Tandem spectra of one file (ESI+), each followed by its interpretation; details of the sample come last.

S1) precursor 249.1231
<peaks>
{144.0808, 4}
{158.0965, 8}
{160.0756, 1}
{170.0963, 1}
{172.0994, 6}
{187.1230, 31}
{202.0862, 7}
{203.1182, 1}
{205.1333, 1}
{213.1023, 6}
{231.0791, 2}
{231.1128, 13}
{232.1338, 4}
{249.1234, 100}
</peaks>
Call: The ion is C13H17N2O3+. tR 1.8 min.
Annotated peaks: m/z 144.0808 C10H10N+ | m/z 158.0965 C11H12N+ | m/z 172.0994 C11H12N2+• | m/z 187.1230 C12H15N2+ | m/z 202.0862 C12H12NO2+ | m/z 203.1182 C12H15N2O+ | m/z 213.1023 C13H13N2O+ | m/z 231.1128 C13H15N2O2+ | m/z 249.1234 C13H17N2O3+ (precursor)

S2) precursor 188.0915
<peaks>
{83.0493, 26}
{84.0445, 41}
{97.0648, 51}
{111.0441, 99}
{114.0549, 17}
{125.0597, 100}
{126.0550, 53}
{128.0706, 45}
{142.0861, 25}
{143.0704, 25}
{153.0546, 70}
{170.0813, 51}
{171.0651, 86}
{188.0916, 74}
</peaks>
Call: The ion is C8H14NO4+. tR 1.6 min.
Annotated peaks: m/z 83.0493 C5H7O+ | m/z 84.0445 C4H6NO+ | m/z 97.0648 C6H9O+ | m/z 111.0441 C6H7O2+ | m/z 114.0549 C5H8NO2+ | m/z 125.0597 C7H9O2+ | m/z 126.0550 C6H8NO2+ | m/z 128.0706 C6H10NO2+ | m/z 142.0861 C7H12NO2+ | m/z 143.0704 C7H11O3+ | m/z 153.0546 C8H9O3+ | m/z 170.0813 C8H12NO3+ | m/z 171.0651 C8H11O4+ | m/z 188.0916 C8H14NO4+ (precursor)

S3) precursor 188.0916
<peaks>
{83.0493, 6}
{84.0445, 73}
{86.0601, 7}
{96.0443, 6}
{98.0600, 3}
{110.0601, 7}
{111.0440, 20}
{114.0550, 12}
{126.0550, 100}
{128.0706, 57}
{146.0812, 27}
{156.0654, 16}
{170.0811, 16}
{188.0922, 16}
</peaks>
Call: The ion is C8H14NO4+. Likely class: Organooxygen compounds. tR 1.4 min.
Annotated peaks: m/z 83.0493 C5H7O+ | m/z 84.0445 C4H6NO+ | m/z 86.0601 C4H8NO+ | m/z 96.0443 C5H6NO+ | m/z 110.0601 C6H8NO+ | m/z 111.0440 C6H7O2+ | m/z 114.0550 C5H8NO2+ | m/z 126.0550 C6H8NO2+ | m/z 128.0706 C6H10NO2+ | m/z 146.0812 C6H12NO3+ | m/z 156.0654 C7H10NO3+ | m/z 170.0811 C8H12NO3+ | m/z 188.0922 C8H14NO4+ (precursor)

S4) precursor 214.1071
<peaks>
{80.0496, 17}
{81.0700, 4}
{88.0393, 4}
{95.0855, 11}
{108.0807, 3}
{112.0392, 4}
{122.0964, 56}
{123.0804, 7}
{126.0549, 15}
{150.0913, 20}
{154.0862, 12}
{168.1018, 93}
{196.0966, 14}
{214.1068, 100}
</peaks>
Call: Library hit: kainic acid; C10H15NO4; [M+H]+; C(=C)(C)C1CNC(C(=O)O)C1CC(=O)O. No standard was run, so an isomer is possible. Class: Carboxylic acids and derivatives. tR 1.5 min.
Annotated peaks: m/z 80.0496 C5H6N+ | m/z 81.0700 C6H9+ | m/z 88.0393 C3H6NO2+ | m/z 95.0855 C7H11+ | m/z 108.0807 C7H10N+ | m/z 112.0392 C5H6NO2+ | m/z 122.0964 C8H12N+ | m/z 126.0549 C6H8NO2+ | m/z 150.0913 C9H12NO+ | m/z 154.0862 C8H12NO2+ from *C1C(C(=C)C)CNC1C(=O)O | m/z 168.1018 C9H14NO2+ | m/z 196.0966 C10H14NO3+ | m/z 214.1068 C10H16NO4+ (precursor)

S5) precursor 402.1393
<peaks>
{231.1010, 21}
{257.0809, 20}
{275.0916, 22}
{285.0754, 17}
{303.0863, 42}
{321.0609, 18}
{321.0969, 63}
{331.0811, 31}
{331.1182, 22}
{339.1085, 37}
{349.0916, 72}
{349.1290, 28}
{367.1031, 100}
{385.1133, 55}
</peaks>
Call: Likely formula C17H20O10 ([M+NH4]+, ion C17H24NO10+). tR 1.8 min.
Annotated peaks: m/z 231.1010 C14H15O3+ | m/z 257.0809 C15H13O4+ | m/z 275.0916 C15H15O5+ | m/z 285.0754 C16H13O5+ | m/z 303.0863 C16H15O6+ | m/z 321.0609 C15H13O8+ | m/z 321.0969 C16H17O7+ | m/z 331.0811 C17H15O7+ | m/z 349.0916 C17H17O8+ | m/z 367.1031 C17H19O9+ | m/z 385.1133 C17H21O10+

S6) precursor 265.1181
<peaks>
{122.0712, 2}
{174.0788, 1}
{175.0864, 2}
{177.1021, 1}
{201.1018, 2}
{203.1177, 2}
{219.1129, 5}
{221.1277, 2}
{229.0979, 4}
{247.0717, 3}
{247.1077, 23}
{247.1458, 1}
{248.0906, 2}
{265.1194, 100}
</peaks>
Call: The ion is C13H17N2O4+. tR 1.7 min.
Annotated peaks: m/z 175.0864 C10H11N2O+ | m/z 177.1021 C10H13N2O+ | m/z 201.1018 C12H13N2O+ | m/z 203.1177 C12H15N2O+ | m/z 219.1129 C12H15N2O2+ | m/z 221.1277 C12H17N2O2+ | m/z 229.0979 C13H13N2O2+ | m/z 247.1077 C13H15N2O3+ | m/z 265.1194 C13H17N2O4+ (precursor)

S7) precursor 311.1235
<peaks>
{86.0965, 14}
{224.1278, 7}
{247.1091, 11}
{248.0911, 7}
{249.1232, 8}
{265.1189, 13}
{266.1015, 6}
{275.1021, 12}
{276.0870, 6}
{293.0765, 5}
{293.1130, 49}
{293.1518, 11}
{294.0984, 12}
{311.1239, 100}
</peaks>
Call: Likely formula C14H18N2O6 ([M+H]+, ion C14H19N2O6+). tR 1.7 min.
Annotated peaks: m/z 86.0965 C5H12N+ | m/z 224.1278 C12H18NO3+ | m/z 248.0911 C13H14NO4+ | m/z 249.1232 C13H17N2O3+ | m/z 265.1189 C13H17N2O4+ | m/z 266.1015 C13H16NO5+ | m/z 275.1021 C14H15N2O4+ | m/z 276.0870 C14H14NO5+ | m/z 293.1130 C14H17N2O5+ | m/z 311.1239 C14H19N2O6+ (precursor)

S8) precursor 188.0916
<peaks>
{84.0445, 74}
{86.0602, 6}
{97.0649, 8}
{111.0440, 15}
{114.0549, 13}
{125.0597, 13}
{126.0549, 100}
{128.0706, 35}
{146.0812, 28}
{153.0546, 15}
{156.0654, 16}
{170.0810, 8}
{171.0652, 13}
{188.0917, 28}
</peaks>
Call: The ion is C8H14NO4+. Likely class: Organooxygen compounds. tR 1.5 min.
Annotated peaks: m/z 84.0445 C4H6NO+ | m/z 86.0602 C4H8NO+ | m/z 97.0649 C6H9O+ | m/z 111.0440 C6H7O2+ | m/z 114.0549 C5H8NO2+ | m/z 125.0597 C7H9O2+ | m/z 126.0549 C6H8NO2+ | m/z 128.0706 C6H10NO2+ | m/z 146.0812 C6H12NO3+ | m/z 153.0546 C8H9O3+ | m/z 156.0654 C7H10NO3+ | m/z 170.0810 C8H12NO3+ | m/z 171.0652 C8H11O4+ | m/z 188.0917 C8H14NO4+ (precursor)

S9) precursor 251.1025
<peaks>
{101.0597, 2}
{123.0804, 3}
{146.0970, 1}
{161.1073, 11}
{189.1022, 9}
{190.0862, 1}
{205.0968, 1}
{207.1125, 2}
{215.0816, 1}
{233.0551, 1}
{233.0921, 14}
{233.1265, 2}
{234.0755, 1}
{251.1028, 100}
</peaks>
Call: The ion is C12H15N2O4+. tR 1.5 min.
Annotated peaks: m/z 101.0597 C5H9O2+ | m/z 146.0970 C10H12N+ | m/z 161.1073 C10H13N2+ | m/z 189.1022 C11H13N2O+ | m/z 190.0862 C11H12NO2+ | m/z 205.0968 C11H13N2O2+ | m/z 207.1125 C11H15N2O2+ | m/z 215.0816 C12H11N2O2+ | m/z 233.0921 C12H13N2O3+ | m/z 234.0755 C12H12NO4+ | m/z 251.1028 C12H15N2O4+ (precursor)

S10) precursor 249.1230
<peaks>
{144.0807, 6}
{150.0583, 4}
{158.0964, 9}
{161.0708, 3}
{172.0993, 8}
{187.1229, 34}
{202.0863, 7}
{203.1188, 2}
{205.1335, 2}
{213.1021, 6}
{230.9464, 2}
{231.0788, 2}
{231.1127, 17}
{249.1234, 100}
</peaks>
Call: The ion is C13H17N2O3+. tR 1.6 min.
Annotated peaks: m/z 144.0807 C10H10N+ | m/z 158.0964 C11H12N+ | m/z 161.0708 C9H9N2O+ | m/z 172.0993 C11H12N2+• | m/z 187.1229 C12H15N2+ | m/z 202.0863 C12H12NO2+ | m/z 203.1188 C12H15N2O+ | m/z 205.1335 C12H17N2O+ | m/z 213.1021 C13H13N2O+ | m/z 231.1127 C13H15N2O2+ | m/z 249.1234 C13H17N2O3+ (precursor)

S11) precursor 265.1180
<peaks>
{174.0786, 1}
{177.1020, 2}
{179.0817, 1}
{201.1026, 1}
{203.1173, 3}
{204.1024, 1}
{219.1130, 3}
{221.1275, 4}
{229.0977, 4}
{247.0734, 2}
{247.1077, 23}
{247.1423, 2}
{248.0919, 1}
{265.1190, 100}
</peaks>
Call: The ion is C13H17N2O4+. tR 1.8 min.
Annotated peaks: m/z 177.1020 C10H13N2O+ | m/z 179.0817 C9H11N2O2+ | m/z 201.1026 C12H13N2O+ | m/z 203.1173 C12H15N2O+ | m/z 204.1024 C12H14NO2+ | m/z 219.1130 C12H15N2O2+ | m/z 221.1275 C12H17N2O2+ | m/z 229.0977 C13H13N2O2+ | m/z 247.1077 C13H15N2O3+ | m/z 248.0919 C13H14NO4+ | m/z 265.1190 C13H17N2O4+ (precursor)

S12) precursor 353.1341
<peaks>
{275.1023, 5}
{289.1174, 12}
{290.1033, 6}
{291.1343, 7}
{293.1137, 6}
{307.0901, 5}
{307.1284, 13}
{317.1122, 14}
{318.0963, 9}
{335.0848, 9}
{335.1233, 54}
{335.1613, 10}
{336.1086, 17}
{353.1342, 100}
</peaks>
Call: Tentative composition C16H21N2O7+. tR 1.8 min.
Annotated peaks: m/z 275.1023 C14H15N2O4+ | m/z 289.1174 C15H17N2O4+ | m/z 291.1343 C15H19N2O4+ | m/z 293.1137 C14H17N2O5+ | m/z 307.1284 C15H19N2O5+ | m/z 317.1122 C16H17N2O5+ | m/z 318.0963 C16H16NO6+ | m/z 335.1233 C16H19N2O6+ | m/z 336.1086 C16H18NO7+ | m/z 353.1342 C16H21N2O7+ (precursor)

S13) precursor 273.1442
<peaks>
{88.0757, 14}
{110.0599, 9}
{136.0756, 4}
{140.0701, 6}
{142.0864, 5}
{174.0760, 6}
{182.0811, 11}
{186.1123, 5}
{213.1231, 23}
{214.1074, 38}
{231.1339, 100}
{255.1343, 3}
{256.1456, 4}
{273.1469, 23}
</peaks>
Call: The ion is C12H21N2O5+. tR 1.4 min.
Annotated peaks: m/z 88.0757 C4H10NO+ | m/z 110.0599 C6H8NO+ | m/z 140.0701 C7H10NO2+ | m/z 142.0864 C7H12NO2+ | m/z 174.0760 C7H12NO4+ | m/z 182.0811 C9H12NO3+ | m/z 186.1123 C9H16NO3+ | m/z 213.1231 C10H17N2O3+ | m/z 214.1074 C10H16NO4+ | m/z 231.1339 C10H19N2O4+ | m/z 273.1469 C12H21N2O5+ (precursor)

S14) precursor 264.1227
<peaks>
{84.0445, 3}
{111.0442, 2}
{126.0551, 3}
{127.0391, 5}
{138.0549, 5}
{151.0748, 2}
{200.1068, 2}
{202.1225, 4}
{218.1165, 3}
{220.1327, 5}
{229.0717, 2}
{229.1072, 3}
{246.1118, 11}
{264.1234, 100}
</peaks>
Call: The ion is C14H18NO4+. tR 1.6 min.
Annotated peaks: m/z 84.0445 C4H6NO+ | m/z 111.0442 C6H7O2+ | m/z 126.0551 C6H8NO2+ | m/z 127.0391 C6H7O3+ | m/z 138.0549 C7H8NO2+ | m/z 151.0748 C9H11O2+ | m/z 200.1068 C13H14NO+ | m/z 202.1225 C13H16NO+ | m/z 218.1165 C13H16NO2+ | m/z 220.1327 C13H18NO2+ | m/z 246.1118 C14H16NO3+ | m/z 264.1234 C14H18NO4+ (precursor)

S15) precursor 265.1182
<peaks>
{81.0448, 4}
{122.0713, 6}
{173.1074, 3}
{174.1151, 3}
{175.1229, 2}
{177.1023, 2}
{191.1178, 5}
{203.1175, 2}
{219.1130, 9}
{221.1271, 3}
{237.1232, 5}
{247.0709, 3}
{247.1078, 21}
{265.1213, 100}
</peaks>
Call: Not annotated. tR 1.5 min.

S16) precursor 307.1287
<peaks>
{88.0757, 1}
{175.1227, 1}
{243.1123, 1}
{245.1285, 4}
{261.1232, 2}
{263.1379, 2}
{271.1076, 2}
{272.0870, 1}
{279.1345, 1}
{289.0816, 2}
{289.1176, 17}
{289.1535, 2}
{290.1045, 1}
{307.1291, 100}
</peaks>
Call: The ion is C15H19N2O5+. tR 1.6 min.
Annotated peaks: m/z 88.0757 C4H10NO+ | m/z 175.1227 C11H15N2+ | m/z 243.1123 C14H15N2O2+ | m/z 245.1285 C14H17N2O2+ | m/z 261.1232 C14H17N2O3+ | m/z 271.1076 C15H15N2O3+ | m/z 279.1345 C14H19N2O4+ | m/z 289.1176 C15H17N2O4+ | m/z 307.1291 C15H19N2O5+ (precursor)

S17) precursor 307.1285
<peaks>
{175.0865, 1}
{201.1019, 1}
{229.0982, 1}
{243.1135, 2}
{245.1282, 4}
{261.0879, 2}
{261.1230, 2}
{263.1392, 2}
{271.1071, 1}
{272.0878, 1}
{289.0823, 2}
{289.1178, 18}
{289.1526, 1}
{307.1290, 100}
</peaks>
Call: The ion is C15H19N2O5+. tR 1.7 min.
Annotated peaks: m/z 175.0865 C10H11N2O+ | m/z 201.1019 C12H13N2O+ | m/z 243.1135 C14H15N2O2+ | m/z 245.1282 C14H17N2O2+ | m/z 261.0879 C13H13N2O4+ | m/z 261.1230 C14H17N2O3+ | m/z 263.1392 C14H19N2O3+ | m/z 271.1071 C15H15N2O3+ | m/z 289.1178 C15H17N2O4+ | m/z 307.1290 C15H19N2O5+ (precursor)

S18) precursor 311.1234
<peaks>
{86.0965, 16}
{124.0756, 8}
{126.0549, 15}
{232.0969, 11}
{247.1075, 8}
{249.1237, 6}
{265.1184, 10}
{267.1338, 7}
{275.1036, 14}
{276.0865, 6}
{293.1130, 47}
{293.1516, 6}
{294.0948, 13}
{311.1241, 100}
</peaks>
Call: Likely formula C14H18N2O6 ([M+H]+, ion C14H19N2O6+). tR 1.5 min.
Annotated peaks: m/z 86.0965 C5H12N+ | m/z 124.0756 C7H10NO+ | m/z 126.0549 C6H8NO2+ | m/z 232.0969 C13H14NO3+ | m/z 247.1075 C13H15N2O3+ | m/z 249.1237 C13H17N2O3+ | m/z 265.1184 C13H17N2O4+ | m/z 267.1338 C13H19N2O4+ | m/z 275.1036 C14H15N2O4+ | m/z 276.0865 C14H14NO5+ | m/z 293.1130 C14H17N2O5+ | m/z 311.1241 C14H19N2O6+ (precursor)

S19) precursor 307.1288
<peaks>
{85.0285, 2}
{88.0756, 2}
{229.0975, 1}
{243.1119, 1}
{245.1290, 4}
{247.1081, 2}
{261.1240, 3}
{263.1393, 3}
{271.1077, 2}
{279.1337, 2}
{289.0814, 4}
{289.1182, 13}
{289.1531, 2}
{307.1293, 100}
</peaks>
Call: The ion is C15H19N2O5+. tR 1.5 min.
Annotated peaks: m/z 85.0285 C4H5O2+ | m/z 88.0756 C4H10NO+ | m/z 229.0975 C13H13N2O2+ | m/z 243.1119 C14H15N2O2+ | m/z 245.1290 C14H17N2O2+ | m/z 247.1081 C13H15N2O3+ | m/z 261.1240 C14H17N2O3+ | m/z 263.1393 C14H19N2O3+ | m/z 271.1077 C15H15N2O3+ | m/z 279.1337 C14H19N2O4+ | m/z 289.1182 C15H17N2O4+ | m/z 307.1293 C15H19N2O5+ (precursor)

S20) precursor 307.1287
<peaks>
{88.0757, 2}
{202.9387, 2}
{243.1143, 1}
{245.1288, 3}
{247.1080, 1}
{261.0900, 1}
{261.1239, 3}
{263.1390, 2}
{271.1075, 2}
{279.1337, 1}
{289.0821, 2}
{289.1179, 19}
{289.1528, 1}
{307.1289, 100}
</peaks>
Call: The ion is C15H19N2O5+. tR 1.7 min.
Annotated peaks: m/z 88.0757 C4H10NO+ | m/z 245.1288 C14H17N2O2+ | m/z 247.1080 C13H15N2O3+ | m/z 261.1239 C14H17N2O3+ | m/z 263.1390 C14H19N2O3+ | m/z 271.1075 C15H15N2O3+ | m/z 279.1337 C14H19N2O4+ | m/z 289.1179 C15H17N2O4+ | m/z 307.1289 C15H19N2O5+ (precursor)

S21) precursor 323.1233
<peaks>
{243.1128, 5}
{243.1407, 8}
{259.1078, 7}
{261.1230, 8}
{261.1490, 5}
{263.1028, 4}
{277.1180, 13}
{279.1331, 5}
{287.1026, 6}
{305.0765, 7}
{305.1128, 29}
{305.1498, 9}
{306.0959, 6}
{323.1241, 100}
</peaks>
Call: The ion is C15H19N2O6+. tR 1.7 min.
Annotated peaks: m/z 243.1128 C14H15N2O2+ | m/z 259.1078 C14H15N2O3+ | m/z 261.1230 C14H17N2O3+ | m/z 263.1028 C13H15N2O4+ | m/z 277.1180 C14H17N2O4+ | m/z 279.1331 C14H19N2O4+ | m/z 287.1026 C15H15N2O4+ | m/z 305.1128 C15H17N2O5+ | m/z 323.1241 C15H19N2O6+ (precursor)

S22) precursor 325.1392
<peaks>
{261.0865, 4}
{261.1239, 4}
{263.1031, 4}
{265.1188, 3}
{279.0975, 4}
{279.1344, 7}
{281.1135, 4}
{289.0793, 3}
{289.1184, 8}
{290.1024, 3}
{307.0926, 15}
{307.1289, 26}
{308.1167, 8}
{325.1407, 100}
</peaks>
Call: The ion is C15H21N2O6+. Another ion of the same compound would help confirm this. tR 1.5 min.
Annotated peaks: m/z 261.0865 C13H13N2O4+ | m/z 261.1239 C14H17N2O3+ | m/z 263.1031 C13H15N2O4+ | m/z 265.1188 C13H17N2O4+ | m/z 279.0975 C13H15N2O5+ | m/z 279.1344 C14H19N2O4+ | m/z 281.1135 C13H17N2O5+ | m/z 289.1184 C15H17N2O4+ | m/z 290.1024 C15H16NO5+ | m/z 307.1289 C15H19N2O5+ | m/z 325.1407 C15H21N2O6+ (precursor)

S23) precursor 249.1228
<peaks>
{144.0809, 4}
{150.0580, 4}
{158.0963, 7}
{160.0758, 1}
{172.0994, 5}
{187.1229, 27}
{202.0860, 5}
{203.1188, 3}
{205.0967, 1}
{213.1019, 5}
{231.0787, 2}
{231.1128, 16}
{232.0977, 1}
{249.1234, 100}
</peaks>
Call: The ion is C13H17N2O3+. tR 1.8 min.
Annotated peaks: m/z 144.0809 C10H10N+ | m/z 158.0963 C11H12N+ | m/z 160.0758 C10H10NO+ | m/z 172.0994 C11H12N2+• | m/z 187.1229 C12H15N2+ | m/z 202.0860 C12H12NO2+ | m/z 203.1188 C12H15N2O+ | m/z 205.0967 C11H13N2O2+ | m/z 213.1019 C13H13N2O+ | m/z 231.1128 C13H15N2O2+ | m/z 232.0977 C13H14NO3+ | m/z 249.1234 C13H17N2O3+ (precursor)

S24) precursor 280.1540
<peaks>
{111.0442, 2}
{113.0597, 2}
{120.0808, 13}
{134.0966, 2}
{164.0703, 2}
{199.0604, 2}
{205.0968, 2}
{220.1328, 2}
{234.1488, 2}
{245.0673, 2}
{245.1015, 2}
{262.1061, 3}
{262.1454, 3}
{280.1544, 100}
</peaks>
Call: The ion is C15H22NO4+. tR 1.8 min.
Annotated peaks: m/z 111.0442 C6H7O2+ | m/z 113.0597 C6H9O2+ | m/z 120.0808 C8H10N+ | m/z 134.0966 C9H12N+ | m/z 164.0703 C9H10NO2+ | m/z 220.1328 C13H18NO2+ | m/z 234.1488 C14H20NO2+ | m/z 280.1544 C15H22NO4+ (precursor)

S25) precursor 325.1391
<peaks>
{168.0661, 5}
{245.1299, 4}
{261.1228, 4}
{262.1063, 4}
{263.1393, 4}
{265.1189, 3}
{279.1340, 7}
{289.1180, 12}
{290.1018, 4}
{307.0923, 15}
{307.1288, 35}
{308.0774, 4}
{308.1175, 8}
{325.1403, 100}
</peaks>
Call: The ion is C15H21N2O6+. tR 1.6 min.
Annotated peaks: m/z 168.0661 C8H10NO3+ | m/z 261.1228 C14H17N2O3+ | m/z 263.1393 C14H19N2O3+ | m/z 265.1189 C13H17N2O4+ | m/z 279.1340 C14H19N2O4+ | m/z 289.1180 C15H17N2O4+ | m/z 290.1018 C15H16NO5+ | m/z 307.1288 C15H19N2O5+ | m/z 325.1403 C15H21N2O6+ (precursor)

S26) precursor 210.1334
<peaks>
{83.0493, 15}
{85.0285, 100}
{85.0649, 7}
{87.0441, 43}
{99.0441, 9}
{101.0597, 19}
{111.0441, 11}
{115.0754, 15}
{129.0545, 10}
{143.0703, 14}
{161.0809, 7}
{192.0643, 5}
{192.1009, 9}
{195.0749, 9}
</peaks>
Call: Likely formula C8H16O5 ([M+NH4]+, ion C8H20NO5+). Likely class: Organooxygen compounds. tR 1.5 min.
Annotated peaks: m/z 83.0493 C5H7O+ | m/z 85.0285 C4H5O2+ | m/z 85.0649 C5H9O+ | m/z 87.0441 C4H7O2+ | m/z 99.0441 C5H7O2+ | m/z 101.0597 C5H9O2+ | m/z 111.0441 C6H7O2+ | m/z 115.0754 C6H11O2+ | m/z 129.0545 C6H9O3+ | m/z 143.0703 C7H11O3+ | m/z 161.0809 C7H13O4+

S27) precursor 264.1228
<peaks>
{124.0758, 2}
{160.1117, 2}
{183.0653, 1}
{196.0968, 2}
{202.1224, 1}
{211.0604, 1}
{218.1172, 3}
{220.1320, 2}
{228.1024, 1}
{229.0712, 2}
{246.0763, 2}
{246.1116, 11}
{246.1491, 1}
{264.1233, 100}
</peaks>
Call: The ion is C14H18NO4+. tR 1.8 min.
Annotated peaks: m/z 124.0758 C7H10NO+ | m/z 160.1117 C11H14N+ | m/z 183.0653 C9H11O4+ | m/z 196.0968 C10H14NO3+ | m/z 202.1224 C13H16NO+ | m/z 218.1172 C13H16NO2+ | m/z 228.1024 C14H14NO2+ | m/z 246.1116 C14H16NO3+ | m/z 264.1233 C14H18NO4+ (precursor)

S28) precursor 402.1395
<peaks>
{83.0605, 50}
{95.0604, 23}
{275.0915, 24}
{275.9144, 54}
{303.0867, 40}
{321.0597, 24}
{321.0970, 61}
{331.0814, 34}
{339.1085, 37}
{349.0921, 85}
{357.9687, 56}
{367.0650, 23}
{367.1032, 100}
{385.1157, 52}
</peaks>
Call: Likely formula C17H20O10 ([M+NH4]+, ion C17H24NO10+). tR 1.5 min.
Annotated peaks: m/z 275.0915 C15H15O5+ | m/z 303.0867 C16H15O6+ | m/z 321.0597 C15H13O8+ | m/z 321.0970 C16H17O7+ | m/z 331.0814 C17H15O7+ | m/z 349.0921 C17H17O8+ | m/z 367.1032 C17H19O9+

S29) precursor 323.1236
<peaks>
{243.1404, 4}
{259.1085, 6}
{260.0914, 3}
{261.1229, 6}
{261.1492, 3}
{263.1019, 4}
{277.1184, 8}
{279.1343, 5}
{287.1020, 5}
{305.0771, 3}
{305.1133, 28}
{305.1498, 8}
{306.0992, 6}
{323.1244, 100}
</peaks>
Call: The ion is C15H19N2O6+. tR 1.6 min.
Annotated peaks: m/z 259.1085 C14H15N2O3+ | m/z 260.0914 C14H14NO4+ | m/z 261.1229 C14H17N2O3+ | m/z 263.1019 C13H15N2O4+ | m/z 277.1184 C14H17N2O4+ | m/z 279.1343 C14H19N2O4+ | m/z 287.1020 C15H15N2O4+ | m/z 305.1133 C15H17N2O5+ | m/z 323.1244 C15H19N2O6+ (precursor)

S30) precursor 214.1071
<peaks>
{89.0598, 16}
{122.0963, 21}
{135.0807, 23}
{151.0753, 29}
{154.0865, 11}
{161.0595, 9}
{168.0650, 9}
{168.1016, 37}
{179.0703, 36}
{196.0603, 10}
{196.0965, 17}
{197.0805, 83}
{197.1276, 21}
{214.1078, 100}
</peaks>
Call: The ion is C10H16NO4+. tR 1.7 min.
Annotated peaks: m/z 89.0598 C4H9O2+ | m/z 135.0807 C9H11O+ | m/z 151.0753 C9H11O2+ | m/z 154.0865 C8H12NO2+ | m/z 161.0595 C10H9O2+ | m/z 168.0650 C8H10NO3+ | m/z 168.1016 C9H14NO2+ | m/z 179.0703 C10H11O3+ | m/z 196.0965 C10H14NO3+ | m/z 197.0805 C10H13O4+ | m/z 214.1078 C10H16NO4+ (precursor)

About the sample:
Source given for the study: environmental samples
Mass spectrometer: Q Exactive
Material: surface seawater dissolved organic matter
Extract: solid phase extraction (PPL)
Setting: pier surface seawater
Data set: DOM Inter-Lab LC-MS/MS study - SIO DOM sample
Keywords: DOM, LC-MS/MS, Inter-Lab comparison
